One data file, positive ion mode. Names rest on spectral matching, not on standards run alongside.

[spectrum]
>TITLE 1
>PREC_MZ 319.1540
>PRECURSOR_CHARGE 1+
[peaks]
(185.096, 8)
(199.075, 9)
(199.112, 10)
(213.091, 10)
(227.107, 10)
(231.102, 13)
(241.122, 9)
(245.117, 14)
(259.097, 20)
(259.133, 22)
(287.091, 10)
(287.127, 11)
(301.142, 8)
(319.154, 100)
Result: Ion formula C18H23O5+; adduct and structure open. Confidence 0.99. RT 9.7 min.
Peaks:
185.096 = C13H13O+
199.075 = C13H11O2+
199.112 = C14H15O+
213.091 = C14H13O2+
227.107 = C15H15O2+
231.102 = C14H15O3+
241.122 = C16H17O2+
245.117 = C15H17O3+
259.097 = C15H15O4+
259.133 = C16H19O3+
319.154 = precursor

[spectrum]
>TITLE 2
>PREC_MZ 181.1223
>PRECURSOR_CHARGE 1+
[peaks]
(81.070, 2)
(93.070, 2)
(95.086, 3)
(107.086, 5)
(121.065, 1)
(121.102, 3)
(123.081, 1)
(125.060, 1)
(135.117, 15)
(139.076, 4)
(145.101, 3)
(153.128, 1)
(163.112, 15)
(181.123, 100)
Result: C11H16O2, seen as [M+H]+. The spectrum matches Dihydroactinidiolide, CC1(C)CCCC2(C)OC(=O)C=C12 (MSI level 2). RT 9.7 min.
Peaks:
81.070 = C6H9+
93.070 = C7H9+
95.086 = C7H11+
107.086 = C8H11+
121.102 = C9H13+
123.081 = C8H11O+
125.060 = C7H9O2+
135.117 = C10H15+
139.076 = C8H11O2+
145.101 = C11H13+
153.128 = C10H17O+
163.112 = C11H15O+
181.123 = precursor

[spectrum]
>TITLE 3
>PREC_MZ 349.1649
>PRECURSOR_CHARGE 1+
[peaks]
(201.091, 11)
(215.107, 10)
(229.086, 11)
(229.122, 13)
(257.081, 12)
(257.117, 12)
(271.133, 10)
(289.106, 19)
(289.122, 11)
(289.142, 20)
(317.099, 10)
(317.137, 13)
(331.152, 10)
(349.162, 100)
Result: No confident match or formula. RT 9.7 min.

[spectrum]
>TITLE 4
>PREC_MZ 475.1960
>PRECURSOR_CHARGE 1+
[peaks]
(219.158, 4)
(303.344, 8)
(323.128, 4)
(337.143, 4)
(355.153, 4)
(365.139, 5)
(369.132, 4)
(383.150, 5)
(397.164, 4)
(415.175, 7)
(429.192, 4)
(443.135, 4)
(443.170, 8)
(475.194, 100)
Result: Ion formula C25H31O9+; adduct and structure open. Confidence 0.91. RT 9.8 min.
Peaks:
323.128 = C20H19O4+
337.143 = C21H21O4+
355.153 = C21H23O5+
365.139 = C22H21O5+
383.150 = C22H23O6+
397.164 = C23H25O6+
415.175 = C23H27O7+
429.192 = C24H29O7+
443.170 = C24H27O8+
475.194 = precursor

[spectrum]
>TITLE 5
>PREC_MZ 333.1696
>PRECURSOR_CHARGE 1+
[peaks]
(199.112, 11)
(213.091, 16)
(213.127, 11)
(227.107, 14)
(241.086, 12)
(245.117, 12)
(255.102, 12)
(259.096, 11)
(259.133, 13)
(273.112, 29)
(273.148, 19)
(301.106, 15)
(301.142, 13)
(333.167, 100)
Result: Unassigned. RT 9.7 min.

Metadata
Listed for the study as a whole: Synechococcus, environmental samples
Mass spectrometer: Orbitrap QExactive HF
Preparation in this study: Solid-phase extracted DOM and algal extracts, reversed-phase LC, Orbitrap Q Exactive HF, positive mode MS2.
Material: mixture of algal extract and marine DOM
Data set: DOM Interlab-LCMS 2021 - lab15
